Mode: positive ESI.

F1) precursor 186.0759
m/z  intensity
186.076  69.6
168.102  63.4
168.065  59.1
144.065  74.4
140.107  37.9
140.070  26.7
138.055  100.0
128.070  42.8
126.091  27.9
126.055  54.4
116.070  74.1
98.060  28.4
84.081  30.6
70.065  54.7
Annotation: Ion formula C8H12NO4+; adduct and structure open. Confidence 1.00. Elutes at 19 s.
Assigned peaks: 186.076 = C8H12NO4+ precursor; 168.065 = C8H10NO3+ (H2O lost); 144.065 = C6H10NO3+ (C2H2O lost); 140.070 = C7H10NO2+ (CH2O2 lost); 138.055 = C7H8NO2+ (CH4O2 lost); 128.070 = C6H10NO2+ (C2H2O2 lost); 126.055 = C6H8NO2+ (C2H4O2 lost); 116.070 = C5H10NO2+ (C3H2O2 lost); 98.060 = C5H8NO+ (C3H4O3 lost); 84.081 = C5H10N+ (C3H2O4 lost); 70.065 = C4H8N+ (C4H4O4 lost)

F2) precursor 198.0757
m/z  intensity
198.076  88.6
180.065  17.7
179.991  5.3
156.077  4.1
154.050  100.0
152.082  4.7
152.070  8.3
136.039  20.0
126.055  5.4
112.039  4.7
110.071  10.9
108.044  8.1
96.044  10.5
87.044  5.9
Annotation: Ion formula C9H12NO4+; adduct and structure open. Confidence 0.99. Elutes at 20 s.
Assigned peaks: 198.076 = C9H12NO4+ precursor; 180.065 = C9H10NO3+ (H2O lost); 154.050 = C7H8NO3+ (C2H4O lost); 152.070 = C8H10NO2+ (CH2O2 lost); 136.039 = C7H6NO2+ (C2H6O2 lost); 126.055 = C6H8NO2+ (C3H4O2 lost); 112.039 = C5H6NO2+ (C4H6O2 lost); 108.044 = C6H6NO+ (C3H6O3 lost); 96.044 = C5H6NO+ (C4H6O3 lost); 87.044 = C4H7O2+ (C5H5NO2 lost)

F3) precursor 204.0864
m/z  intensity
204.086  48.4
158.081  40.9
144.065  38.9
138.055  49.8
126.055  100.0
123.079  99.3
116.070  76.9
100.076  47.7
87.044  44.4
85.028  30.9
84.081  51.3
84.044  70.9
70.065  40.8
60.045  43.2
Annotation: Ion formula C8H14NO5+; adduct and structure open. Confidence 1.00. Elutes at 20 s.
Assigned peaks: 204.086 = C8H14NO5+ precursor; 158.081 = C7H12NO3+ (CH2O2 lost); 144.065 = C6H10NO3+ (C2H4O2 lost); 138.055 = C7H8NO2+ (CH6O3 lost); 126.055 = C6H8NO2+ (C2H6O3 lost); 116.070 = C5H10NO2+ (C3H4O3 lost); 100.076 = C5H10NO+ (C3H4O4 lost); 87.044 = C4H7O2+ (C4H7NO3 lost); 85.028 = C4H5O2+ (C4H9NO3 lost); 84.081 = C5H10N+ (C3H4O5 lost); 84.044 = C4H6NO+ (C4H8O4 lost); 70.065 = C4H8N+ (C4H6O5 lost); 60.045 = C2H6NO+ (C6H8O4 lost)

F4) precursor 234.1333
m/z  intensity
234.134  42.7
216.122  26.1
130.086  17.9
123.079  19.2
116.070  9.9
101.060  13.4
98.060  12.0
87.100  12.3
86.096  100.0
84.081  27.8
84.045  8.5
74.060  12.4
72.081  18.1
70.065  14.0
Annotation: Ion C10H20NO5+, likely [M+H]+ of C10H19NO5; structure open. Class: Carboxylic acids and derivatives. Confidence 0.92. Elutes at 20 s.
Assigned peaks: 234.134 = C10H20NO5+ precursor; 130.086 = C6H12NO2+ (C4H8O3 lost); 116.070 = C5H10NO2+ (C5H10O3 lost); 101.060 = C5H9O2+ (C5H11NO3 lost); 98.060 = C5H8NO+ (C5H12O4 lost); 86.096 = C5H12N+ (C5H8O5 lost); 84.081 = C5H10N+ (C5H10O5 lost); 84.045 = C4H6NO+ (C6H14O4 lost); 74.060 = C3H8NO+ (C7H12O4 lost); 72.081 = C4H10N+ (C6H10O5 lost); 70.065 = C4H8N+ (C6H12O5 lost)

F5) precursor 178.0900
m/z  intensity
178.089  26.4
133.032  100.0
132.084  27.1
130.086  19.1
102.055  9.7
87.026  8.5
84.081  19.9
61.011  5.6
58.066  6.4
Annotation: Ion C7H16NO2S+, likely [M+H]+ of C7H15NO2S; structure open. Class: Carboxylic acids and derivatives. Confidence 1.00. Elutes at 21 s.
Ranked candidates for C7H15NO2S [M+H]+: 2-(dimethylamino)-4-methylsulfanylbutanoic acid, CSCCC(C(=O)O)N(C)C 35%; 2-(ethylamino)-4-methylsulfanylbutanoic acid, CCNC(CCSC)C(=O)O 6%; something else 59%
Assigned peaks: 178.089 = C7H16NO2S+ precursor; 133.032 = C5H9O2S+ (C2H7N lost); 132.084 = C6H14NS+ (CH2O2 lost); 130.086 = C6H12NO2+ (CH4S lost); 102.055 = C4H8NO2+ (C3H8S lost); 87.026 = C4H7S+ (C3H9NO2 lost); 84.081 = C5H10N+ (C2H6O2S lost); 61.011 = C2H5S+ (C5H11NO2 lost); 58.066 = C3H8N+ (C4H8O2S lost)

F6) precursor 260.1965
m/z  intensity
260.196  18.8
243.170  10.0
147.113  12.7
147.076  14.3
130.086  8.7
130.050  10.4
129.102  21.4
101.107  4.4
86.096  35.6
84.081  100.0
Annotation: [M+H]+ of C12H25N3O3: H-Lys-Leu-OH, CC(C)CC(NC(=O)C(N)CCCCN)C(=O)O, or an isomer much like it. Class: Carboxylic acids and derivatives. Confidence 0.92. Elutes at 22 s.
Ranked candidates for C12H25N3O3 [M+H]+: H-Lys-Leu-OH, CC(C)CC(NC(=O)C(N)CCCCN)C(=O)O 40%; Lysyl-Isoleucine, CCC(C)C(NC(=O)C(N)CCCCN)C(=O)O 4%; something else 56%
Assigned peaks: 260.196 = C12H26N3O3+ precursor; 243.170 = C12H23N2O3+ (NH3 lost); 147.113 = C6H15N2O2+ (C6H11NO lost); 147.076 = C5H11N2O3+ (C7H15N lost); 130.086 = C6H12NO2+ (C6H14N2O lost); 130.050 = C5H8NO3+ (C7H18N2 lost); 129.102 = C6H13N2O+ (C6H13NO2 lost); 101.107 = C5H13N2+ (C7H13NO3 lost); 86.096 = C5H12N+ (C7H14N2O3 lost); 84.081 = C5H10N+ (C7H16N2O3 lost)

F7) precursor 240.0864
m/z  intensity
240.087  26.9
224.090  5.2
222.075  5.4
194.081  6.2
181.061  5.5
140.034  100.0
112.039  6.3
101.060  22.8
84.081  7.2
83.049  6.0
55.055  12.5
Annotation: Ion C11H14NO5+, likely [M+H]+ of C11H13NO5; structure open. Class: Pyridines and derivatives. Confidence 0.98. Elutes at 22 s.
Assigned peaks: 240.087 = C11H14NO5+ precursor; 222.075 = C11H12NO4+ (H2O lost); 194.081 = C10H12NO3+ (CH2O2 lost); 140.034 = C6H6NO3+ (C5H8O2 lost); 112.039 = C5H6NO2+ (C6H8O3 lost); 101.060 = C5H9O2+ (C6H5NO3 lost); 84.081 = C5H10N+ (C6H4O5 lost); 83.049 = C5H7O+ (C6H7NO4 lost); 55.055 = C4H7+ (C7H7NO5 lost)

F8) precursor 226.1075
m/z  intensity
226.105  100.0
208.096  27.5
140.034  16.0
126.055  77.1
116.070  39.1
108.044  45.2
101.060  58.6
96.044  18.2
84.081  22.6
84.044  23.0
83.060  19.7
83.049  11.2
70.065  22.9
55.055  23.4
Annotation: Not annotated. Elutes at 22 s.

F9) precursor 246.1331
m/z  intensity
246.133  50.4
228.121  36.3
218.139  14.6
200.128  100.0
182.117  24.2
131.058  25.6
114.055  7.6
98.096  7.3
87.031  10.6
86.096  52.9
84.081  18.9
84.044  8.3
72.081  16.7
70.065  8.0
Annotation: Ion formula C11H20NO5+; adduct and structure open. Class: Carboxylic acids and derivatives. Confidence 1.00. Elutes at 23 s.
Assigned peaks: 246.133 = C11H20NO5+ precursor; 218.139 = C10H20NO4+ (CO lost); 200.128 = C10H18NO3+ (CH2O2 lost); 182.117 = C10H16NO2+ (CH2O2 + H2O lost); 114.055 = C5H8NO2+ (C6H12O3 lost); 98.096 = C6H12N+ (C5H8O5 lost); 86.096 = C5H12N+ (C6H8O5 lost); 84.081 = C5H10N+ (C6H10O5 lost); 84.044 = C4H6NO+ (C7H14O4 lost); 72.081 = C4H10N+ (C7H10O5 lost); 70.065 = C4H8N+ (C7H12O5 lost)

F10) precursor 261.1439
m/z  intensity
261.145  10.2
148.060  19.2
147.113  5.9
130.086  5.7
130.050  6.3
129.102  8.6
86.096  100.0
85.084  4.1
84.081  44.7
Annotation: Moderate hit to Leu-Glu, CC(C)CC(N)C(=O)NC(CCC(=O)O)C(=O)O; C11H20N2O5 as [M+H]+. The formula is firmer than the structure. (Carboxylic acids and derivatives). Elutes at 23 s.
Assigned peaks: 261.145 = C11H21N2O5+ precursor; 148.060 = C5H10NO4+ (C6H11NO lost); 147.113 = C6H15N2O2+ (C5H6O3 lost); 130.086 = C6H12NO2+ (C5H9NO3 lost); 130.050 = C5H8NO3+ (C6H13NO2 lost); 129.102 = C6H13N2O+ (C5H8O4 lost); 86.096 = C5H12N+ (C6H9NO5 lost); 84.081 = C5H10N+ (C6H11NO5 lost)

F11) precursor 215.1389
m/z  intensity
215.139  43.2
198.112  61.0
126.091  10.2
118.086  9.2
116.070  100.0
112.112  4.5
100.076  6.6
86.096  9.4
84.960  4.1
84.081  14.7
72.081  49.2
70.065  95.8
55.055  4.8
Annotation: Ion formula C10H19N2O3+; adduct and structure open. Class: Carboxylic acids and derivatives. Confidence 1.00. Elutes at 24 s.
Assigned peaks: 215.139 = C10H19N2O3+ precursor; 198.112 = C10H16NO3+ (NH3 lost); 126.091 = C7H12NO+ (C3H7NO2 lost); 118.086 = C5H12NO2+ (C5H7NO lost); 116.070 = C5H10NO2+ (C5H9NO lost); 112.112 = C7H14N+ (C3H5NO3 lost); 100.076 = C5H10NO+ (C5H9NO2 lost); 86.096 = C5H12N+ (C5H7NO3 lost); 84.081 = C5H10N+ (C5H9NO3 lost); 72.081 = C4H10N+ (C6H9NO3 lost); 70.065 = C4H8N+ (C6H11NO3 lost); 55.055 = C4H7+ (C6H12N2O3 lost)

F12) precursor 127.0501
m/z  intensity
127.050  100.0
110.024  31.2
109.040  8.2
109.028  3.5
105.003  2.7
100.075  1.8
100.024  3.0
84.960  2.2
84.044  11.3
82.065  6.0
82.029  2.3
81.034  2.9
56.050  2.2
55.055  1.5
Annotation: Tentative: Thymine (C5H6N2O2, [M+H]+), c1nc(O)nc(O)c1C, or a close isomer. (Organoheterocyclic compounds > Diazines). Elutes at 24 s.
Assigned peaks: 127.050 = C5H7N2O2+ precursor; 110.024 = C5H4NO2+ (NH3 lost); 109.040 = C5H5N2O+ (H2O lost); 84.044 = C4H6NO+ (HNCO lost); 82.029 = C4H4NO+ (CH3NO lost); 56.050 = C3H6N+ (C2HNO2 lost)

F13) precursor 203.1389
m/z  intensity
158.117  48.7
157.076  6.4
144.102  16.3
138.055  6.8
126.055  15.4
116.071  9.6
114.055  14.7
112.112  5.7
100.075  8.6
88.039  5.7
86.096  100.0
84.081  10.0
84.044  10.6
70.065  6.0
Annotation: Ion C9H19N2O3+, likely [M+H]+ of C9H18N2O3; structure open. Class: Carboxylic acids and derivatives. Confidence 0.95. Elutes at 24 s.
Ranked candidates for C9H18N2O3 [M+H]+: Leu-ala, CC(C)CC(N)C(=O)NC(C)C(=O)O 21%; H-ile-ala-oh, CCC(C)C(N)C(=O)NC(C)C(=O)O 6%; something else 73%
Assigned peaks: 158.117 = C8H16NO2+ (CH3NO lost); 144.102 = C7H14NO2+ (C2H5NO lost); 126.055 = C6H8NO2+ (C3H11NO lost); 116.071 = C5H10NO2+ (C4H9NO lost); 114.055 = C5H8NO2+ (C4H11NO lost); 112.112 = C7H14N+ (C2H5NO3 lost); 100.075 = C5H10NO+ (C4H9NO2 lost); 88.039 = C3H6NO2+ (C6H13NO lost); 86.096 = C5H12N+ (C4H7NO3 lost); 84.081 = C5H10N+ (C4H9NO3 lost); 84.044 = C4H6NO+ (C5H13NO2 lost); 70.065 = C4H8N+ (C5H11NO3 lost)

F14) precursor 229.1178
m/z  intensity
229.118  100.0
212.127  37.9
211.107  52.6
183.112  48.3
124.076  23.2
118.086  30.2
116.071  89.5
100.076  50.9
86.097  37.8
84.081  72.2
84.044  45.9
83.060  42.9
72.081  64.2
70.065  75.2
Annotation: Ion formula C10H17N2O4+; adduct and structure open. Class: Carboxylic acids and derivatives. Confidence 1.00. Elutes at 25 s.
Ranked candidates for C10H16N2O4 [M+H]+: Hydroxyprolyl-Proline, O=C(O)C1CCCN1C(=O)C1CC(O)CN1 16%; something else 84%
Assigned peaks: 229.118 = C10H17N2O4+ precursor; 211.107 = C10H15N2O3+ (H2O lost); 183.112 = C9H15N2O2+ (CH2O2 lost); 124.076 = C7H10NO+ (C3H7NO3 lost); 118.086 = C5H12NO2+ (C5H5NO2 lost); 116.071 = C5H10NO2+ (C5H7NO2 lost); 100.076 = C5H10NO+ (C5H7NO3 lost); 86.097 = C5H12N+ (C5H5NO4 lost); 84.081 = C5H10N+ (C5H7NO4 lost); 84.044 = C4H6NO+ (C6H11NO3 lost); 83.060 = C4H7N2+ (C6H10O4 lost); 72.081 = C4H10N+ (C6H7NO4 lost); 70.065 = C4H8N+ (C6H9NO4 lost)

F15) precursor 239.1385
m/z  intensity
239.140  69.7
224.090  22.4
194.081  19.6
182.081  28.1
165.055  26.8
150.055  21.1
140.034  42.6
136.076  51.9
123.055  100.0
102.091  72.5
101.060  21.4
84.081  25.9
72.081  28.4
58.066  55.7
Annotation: Ion C12H19N2O3+, likely [M+H]+ of C12H18N2O3; structure open. Confidence 0.71. Elutes at 27 s.
Assigned peaks: 239.140 = C12H19N2O3+ precursor; 194.081 = C10H12NO3+ (C2H7N lost); 182.081 = C9H12NO3+ (C3H7N lost); 165.055 = C9H9O3+ (C3H10N2 lost); 150.055 = C8H8NO2+ (C4H11NO lost); 140.034 = C6H6NO3+ (C6H13N lost); 136.076 = C8H10NO+ (C4H9NO2 lost); 123.055 = C6H7N2O+ (C6H12O2 lost); 102.091 = C5H12NO+ (C7H7NO2 lost); 101.060 = C5H9O2+ (C7H10N2O lost); 84.081 = C5H10N+ (C7H9NO3 lost); 72.081 = C4H10N+ (C8H9NO3 lost); 58.066 = C3H8N+ (C9H11NO3 lost)

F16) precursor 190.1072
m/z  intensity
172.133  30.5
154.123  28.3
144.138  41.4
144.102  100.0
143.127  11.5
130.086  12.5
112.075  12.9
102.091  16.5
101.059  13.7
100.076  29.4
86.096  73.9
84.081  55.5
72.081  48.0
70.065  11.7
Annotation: Ion formula C8H16NO4+; adduct and structure open. Class: Carboxylic acids and derivatives. Confidence 1.00. Elutes at 28 s.
Assigned peaks: 144.102 = C7H14NO2+ (CH2O2 lost); 130.086 = C6H12NO2+ (C2H4O2 lost); 112.075 = C6H10NO+ (C2H6O3 lost); 102.091 = C5H12NO+ (C3H4O3 lost); 101.059 = C5H9O2+ (C3H7NO2 lost); 100.076 = C5H10NO+ (C3H6O3 lost); 86.096 = C5H12N+ (C3H4O4 lost); 84.081 = C5H10N+ (C3H6O4 lost); 72.081 = C4H10N+ (C4H6O4 lost); 70.065 = C4H8N+ (C4H8O4 lost)

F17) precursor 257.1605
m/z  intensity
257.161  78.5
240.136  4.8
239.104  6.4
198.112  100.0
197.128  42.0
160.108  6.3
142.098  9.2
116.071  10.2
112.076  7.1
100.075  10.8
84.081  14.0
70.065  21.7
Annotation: Ion C11H21N4O3+, likely [M+H]+ of C11H20N4O3; structure open. Class: Carboxylic acids and derivatives. Confidence 0.95. Elutes at 28 s.
Ranked candidates for C11H20N4O3 [M+H]+: N=C(N)NCCCCC(=O)N1CCCC1C(=O)O (in silico) 20%; something else 80%
Assigned peaks: 257.161 = C11H21N4O3+ precursor; 198.112 = C10H16NO3+ (CH5N3 lost); 197.128 = C10H17N2O2+ (CH4N2O lost); 160.108 = C6H14N3O2+ (C5H7NO lost); 142.098 = C6H12N3O+ (C5H9NO2 lost); 116.071 = C5H10NO2+ (C6H11N3O lost); 112.076 = C6H10NO+ (C5H11N3O2 lost); 100.075 = C5H10NO+ (C6H11N3O2 lost); 84.081 = C5H10N+ (C6H11N3O3 lost); 70.065 = C4H8N+ (C7H13N3O3 lost)

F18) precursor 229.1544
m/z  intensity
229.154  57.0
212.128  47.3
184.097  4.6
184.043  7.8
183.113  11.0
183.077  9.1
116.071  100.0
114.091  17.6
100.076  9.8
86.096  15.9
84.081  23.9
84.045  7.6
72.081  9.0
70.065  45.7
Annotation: Ion C11H21N2O3+, likely [M+H]+ of C11H20N2O3; structure open. Class: Carboxylic acids and derivatives. Confidence 0.98. Elutes at 29 s.
Ranked candidates for C11H20N2O3 [M+H]+: 1-(6-aminohexanoyl)pyrrolidine-2-carboxylic acid, NCCCCCC(=O)N1CCCC1C(=O)O (in silico) 19%; something else 81%
Assigned peaks: 229.154 = C11H21N2O3+ precursor; 212.128 = C11H18NO3+ (NH3 lost); 184.097 = C9H14NO3+ (C2H7N lost); 183.113 = C9H15N2O2+ (C2H6O lost); 116.071 = C5H10NO2+ (C6H11NO lost); 114.091 = C6H12NO+ (C5H9NO2 lost); 100.076 = C5H10NO+ (C6H11NO2 lost); 86.096 = C5H12N+ (C6H9NO3 lost); 84.081 = C5H10N+ (C6H11NO3 lost); 84.045 = C4H6NO+ (C7H15NO2 lost); 72.081 = C4H10N+ (C7H11NO3 lost); 70.065 = C4H8N+ (C7H13NO3 lost)

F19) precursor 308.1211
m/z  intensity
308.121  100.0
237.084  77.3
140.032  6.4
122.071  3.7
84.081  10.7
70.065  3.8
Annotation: Ion C12H19N3NaO5+, likely [M+Na]+ of C12H19N3O5; structure open. Confidence 0.93. Elutes at 29 s.
Assigned peaks: 308.121 = C12H19N3NaO5+ precursor; 237.084 = C9H14N2NaO4+ (C3H5NO lost); 140.032 = C4H7NNaO3+ (C8H12N2O2 lost); 122.071 = C6H8N3+ (C6H11NaO5 lost); 84.081 = C5H10N+; 70.065 = C4H8N+

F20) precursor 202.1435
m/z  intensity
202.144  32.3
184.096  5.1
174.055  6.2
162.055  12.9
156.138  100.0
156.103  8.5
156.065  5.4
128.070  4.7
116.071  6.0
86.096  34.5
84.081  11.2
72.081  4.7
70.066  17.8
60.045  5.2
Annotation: Ion C10H20NO3+, likely [M+H]+ of C10H19NO3; structure open. Class: Carboxylic acids and derivatives. Confidence 0.89. Elutes at 30 s.
Assigned peaks: 202.144 = C10H20NO3+ precursor; 156.138 = C9H18NO+ (CH2O2 lost); 156.103 = C8H14NO2+ (C2H6O lost); 128.070 = C6H10NO2+ (C4H10O lost); 116.071 = C5H10NO2+ (C5H10O lost); 86.096 = C5H12N+ (C5H8O3 lost); 84.081 = C5H10N+ (C5H10O3 lost); 72.081 = C4H10N+ (C6H10O3 lost); 70.066 = C4H8N+ (C6H12O3 lost); 60.045 = C2H6NO+ (C8H14O2 lost)

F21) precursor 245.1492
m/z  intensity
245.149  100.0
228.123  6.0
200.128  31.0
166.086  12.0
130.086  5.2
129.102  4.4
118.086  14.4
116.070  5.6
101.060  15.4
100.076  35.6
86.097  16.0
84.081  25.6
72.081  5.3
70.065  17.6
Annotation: Ion C11H21N2O4+, likely [M+H]+ of C11H20N2O4; structure open. Class: Carboxylic acids and derivatives. Confidence 0.81. Elutes at 30 s.
Assigned peaks: 245.149 = C11H21N2O4+ precursor; 228.123 = C11H18NO4+ (NH3 lost); 200.128 = C10H18NO3+ (CH3NO lost); 166.086 = C9H12NO2+ (C2H9NO2 lost); 130.086 = C6H12NO2+ (C5H9NO2 lost); 129.102 = C6H13N2O+ (C5H8O3 lost); 118.086 = C5H12NO2+ (C6H9NO2 lost); 116.070 = C5H10NO2+ (C6H11NO2 lost); 101.060 = C5H9O2+ (C6H12N2O2 lost); 100.076 = C5H10NO+ (C6H11NO3 lost); 86.097 = C5H12N+ (C6H9NO4 lost); 84.081 = C5H10N+ (C6H11NO4 lost); 72.081 = C4H10N+ (C7H11NO4 lost); 70.065 = C4H8N+ (C7H13NO4 lost)

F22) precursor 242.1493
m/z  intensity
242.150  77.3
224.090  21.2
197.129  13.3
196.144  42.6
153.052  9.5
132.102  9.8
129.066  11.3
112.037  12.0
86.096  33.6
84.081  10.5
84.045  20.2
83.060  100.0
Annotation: Ion formula C11H20N3O3+; adduct and structure open. Class: Carboxylic acids and derivatives. Confidence 0.99. Elutes at 31 s.
Ranked candidates: Gln-Leu, CC(C)CC(NC(=O)C(N)CCC(N)=O)C(=O)O as [M+H-H2O]+ 8%; CC(C)CC1NC(=O)C(CCC(N)=O)NC1=O as [M+H]+ 6%; Gln-Ile, CCC(C)C(NC(=O)C(N)CCC(N)=O)C(=O)O as [M+H-H2O]+ 3%; something else 83%
Assigned peaks: 242.150 = C11H20N3O3+ precursor; 197.129 = C10H17N2O2+ (CH3NO lost); 196.144 = C10H18N3O+ (CH2O2 lost); 132.102 = C6H14NO2+ (C5H6N2O lost); 129.066 = C5H9N2O2+ (C6H11NO lost); 86.096 = C5H12N+ (C6H8N2O3 lost); 84.081 = C5H10N+ (C6H10N2O3 lost); 84.045 = C4H6NO+ (C7H14N2O2 lost); 83.060 = C4H7N2+ (C7H13NO3 lost)

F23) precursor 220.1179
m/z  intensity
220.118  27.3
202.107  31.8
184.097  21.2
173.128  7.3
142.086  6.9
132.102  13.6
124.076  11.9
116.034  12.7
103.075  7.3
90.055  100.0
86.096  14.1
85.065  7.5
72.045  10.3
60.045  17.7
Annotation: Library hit: pantothenic acid; C9H17NO5; [M+H]+; CC(C)(CO)C(O)C(=O)NCCC(=O)O. (Organic oxygen compounds / Organooxygen compounds). Elutes at 32 s.
Assigned peaks: 220.118 = C9H18NO5+ precursor; 202.107 = C9H16NO4+ (H2O lost); 184.097 = C9H14NO3+ (2 H2O lost); 142.086 = C7H12NO2+ (C2H6O3 lost); 124.076 = C7H10NO+ (C2H8O4 lost); 116.034 = C4H6NO3+ (*C(=O)NCCC(=O)O); 103.075 = C5H11O2+ (*C(O)C(C)(C)CO); 90.055 = C3H8NO2+ (C6H10O3 lost); 86.096 = C5H12N+ (C4H6O5 lost); 85.065 = C5H9O+ (C4H9NO4 lost); 72.045 = C3H6NO+ (C6H12O4 lost)

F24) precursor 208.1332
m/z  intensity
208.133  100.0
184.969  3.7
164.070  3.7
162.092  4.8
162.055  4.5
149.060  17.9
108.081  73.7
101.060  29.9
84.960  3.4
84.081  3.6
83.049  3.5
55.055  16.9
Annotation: Ion formula C12H18NO2+; adduct and structure open. Confidence 1.00. Elutes at 34 s.
Assigned peaks: 208.133 = C12H18NO2+ precursor; 164.070 = C9H10NO2+ (C3H8 lost); 162.092 = C10H12NO+ (C2H6O lost); 149.060 = C9H9O2+ (C3H9N lost); 108.081 = C7H10N+ (C5H8O2 lost); 101.060 = C5H9O2+ (C7H9N lost); 84.081 = C5H10N+ (C7H8O2 lost); 83.049 = C5H7O+ (C7H11NO lost); 55.055 = C4H7+ (C8H11NO2 lost)

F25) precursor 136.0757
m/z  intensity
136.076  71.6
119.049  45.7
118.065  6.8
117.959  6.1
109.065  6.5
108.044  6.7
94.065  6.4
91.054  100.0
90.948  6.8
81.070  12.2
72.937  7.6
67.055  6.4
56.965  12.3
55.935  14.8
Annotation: Ion formula C8H10NO+; adduct and structure open. Confidence 1.00. Elutes at 34 s.
Assigned peaks: 136.076 = C8H10NO+ precursor; 119.049 = C8H7O+ (NH3 lost); 118.065 = C8H8N+ (H2O lost); 109.065 = C7H9O+ (HCN lost); 108.044 = C6H6NO+ (C2H4 lost); 94.065 = C6H8N+ (C2H2O lost); 91.054 = C7H7+ (CH3NO lost); 81.070 = C6H9+ (C2HNO lost); 67.055 = C5H7+ (C3H3NO lost)

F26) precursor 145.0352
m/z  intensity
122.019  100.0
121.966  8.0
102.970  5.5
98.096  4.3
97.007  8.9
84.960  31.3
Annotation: Unassigned. Elutes at 36 s.

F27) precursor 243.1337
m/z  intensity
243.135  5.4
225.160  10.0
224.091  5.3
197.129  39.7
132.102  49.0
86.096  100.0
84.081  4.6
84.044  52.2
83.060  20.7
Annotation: Ion formula C11H19N2O4+; adduct and structure open. Class: Carboxylic acids and derivatives. Confidence 1.00. Elutes at 38 s.
Assigned peaks: 243.135 = C11H19N2O4+ precursor; 197.129 = C10H17N2O2+ (CH2O2 lost); 132.102 = C6H14NO2+ (C5H5NO2 lost); 86.096 = C5H12N+ (C6H7NO4 lost); 84.081 = C5H10N+ (C6H9NO4 lost); 84.044 = C4H6NO+ (C7H13NO3 lost); 83.060 = C4H7N2+ (C7H12O4 lost)

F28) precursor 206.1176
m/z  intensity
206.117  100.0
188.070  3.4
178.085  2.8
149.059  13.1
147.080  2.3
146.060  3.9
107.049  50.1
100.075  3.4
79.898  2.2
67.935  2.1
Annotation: Ion formula C12H16NO2+; adduct and structure open. Confidence 0.99. Elutes at 38 s.
Assigned peaks: 206.117 = C12H16NO2+ precursor; 178.085 = C10H12NO2+ (C2H4 lost); 149.059 = C9H9O2+ (C3H7N lost); 147.080 = C10H11O+ (C2H5NO lost); 146.060 = C9H8NO+ (C3H8O lost); 107.049 = C7H7O+ (C5H9NO lost); 100.075 = C5H10NO+ (C7H6O lost)

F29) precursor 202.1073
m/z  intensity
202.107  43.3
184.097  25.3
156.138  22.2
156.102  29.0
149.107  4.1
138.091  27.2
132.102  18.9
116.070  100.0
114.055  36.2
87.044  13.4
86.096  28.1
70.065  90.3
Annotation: Ion formula C9H16NO4+; adduct and structure open. Class: Carboxylic acids and derivatives. Confidence 1.00. Elutes at 39 s.
Assigned peaks: 202.107 = C9H16NO4+ precursor; 184.097 = C9H14NO3+ (H2O lost); 156.102 = C8H14NO2+ (CH2O2 lost); 138.091 = C8H12NO+ (CH2O2 + H2O lost); 132.102 = C6H14NO2+ (C3H2O2 lost); 116.070 = C5H10NO2+ (C4H6O2 lost); 114.055 = C5H8NO2+ (C4H8O2 lost); 87.044 = C4H7O2+ (C5H9NO2 lost); 86.096 = C5H12N+ (C4H4O4 lost); 70.065 = C4H8N+ (C5H8O4 lost)

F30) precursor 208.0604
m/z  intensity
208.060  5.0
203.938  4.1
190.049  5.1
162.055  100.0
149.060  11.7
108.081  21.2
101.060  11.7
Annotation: Ion C10H10NO4+, likely [M+H]+ of C10H9NO4; structure open. Confidence 0.92. Elutes at 40 s.
Assigned peaks: 208.060 = C10H10NO4+ precursor; 190.049 = C10H8NO3+ (H2O lost); 162.055 = C9H8NO2+ (CH2O2 lost); 149.060 = C9H9O2+ (CHNO2 lost); 108.081 = C7H10N+ (C3O4 lost)

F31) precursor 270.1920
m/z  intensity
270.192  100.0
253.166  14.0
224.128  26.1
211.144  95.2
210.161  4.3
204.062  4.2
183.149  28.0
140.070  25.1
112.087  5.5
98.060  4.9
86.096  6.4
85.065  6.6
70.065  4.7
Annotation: Ion C12H24N5O2+, likely [M+H]+ of C12H23N5O2; structure open. Class: Carboxylic acids and derivatives. Confidence 0.93. Elutes at 42 s.
Ranked candidates for C12H23N5O2 [M+H]+: cyclo(L-Leu-Arg), CC(C)CC1NC(=O)C(CCCNC(=N)N)NC1=O 45%; CCC(C)C1NC(=O)C(CCCNC(=N)N)NC1=O (in silico) 4%; something else 51%
Assigned peaks: 270.192 = C12H24N5O2+ precursor; 253.166 = C12H21N4O2+ (NH3 lost); 211.144 = C11H19N2O2+ (CH5N3 lost); 210.161 = C11H20N3O+ (CH4N2O lost); 183.149 = C10H19N2O+ (C2H5N3O lost); 140.070 = C7H10NO2+ (C5H14N4 lost); 112.087 = C5H10N3+ (C7H14N2O2 lost); 98.060 = C5H8NO+ (C7H16N4O lost); 86.096 = C5H12N+ (C7H12N4O2 lost); 85.065 = C5H9O+ (C7H15N5O lost); 70.065 = C4H8N+

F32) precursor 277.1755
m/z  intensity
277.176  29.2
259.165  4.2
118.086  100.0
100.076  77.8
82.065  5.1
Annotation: Ion C12H25N2O5+, likely [M+H]+ of C12H24N2O5; structure open. Class: Carboxylic acids and derivatives. Confidence 1.00. Elutes at 43 s.
Assigned peaks: 277.176 = C12H25N2O5+ precursor; 259.165 = C12H23N2O4+ (H2O lost); 118.086 = C5H12NO2+ (C7H13NO3 lost); 100.076 = C5H10NO+ (C7H15NO4 lost); 82.065 = C5H8N+ (C7H17NO5 lost)

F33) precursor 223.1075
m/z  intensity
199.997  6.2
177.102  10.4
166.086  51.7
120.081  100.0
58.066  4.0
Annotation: [M+H]+ of C11H14N2O3: Glycyl-phenylalanine, NCC(=O)NC(Cc1ccccc1)C(=O)O, or an isomer much like it. Class: Carboxylic acids and derivatives. Confidence 0.93. Elutes at 50 s.
Ranked candidates for C11H14N2O3 [M+H]+: Glycyl-phenylalanine, NCC(=O)NC(Cc1ccccc1)C(=O)O 93%; something else 7%
Assigned peaks: 177.102 = C10H13N2O+ (CH2O2 lost); 166.086 = C9H12NO2+ (C2H3NO lost); 120.081 = C8H10N+ (C3H5NO3 lost); 58.066 = C3H8N+ (C8H7NO3 lost)

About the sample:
Sample origin: Mus musculus
Mass spectrometer: Q Exactive
Sample metadata: strain: C57BL/6N; method: C18 reverse phase, positive mode, Q Exactive; material: stool; sleep: sleep deprivation; treatment: BBS (control); latitude and longitude as deposited: 42.06 N, 87.67 W; time: post stress; extract: methanol-water (1:1)
Title: ONR Primary - Stool
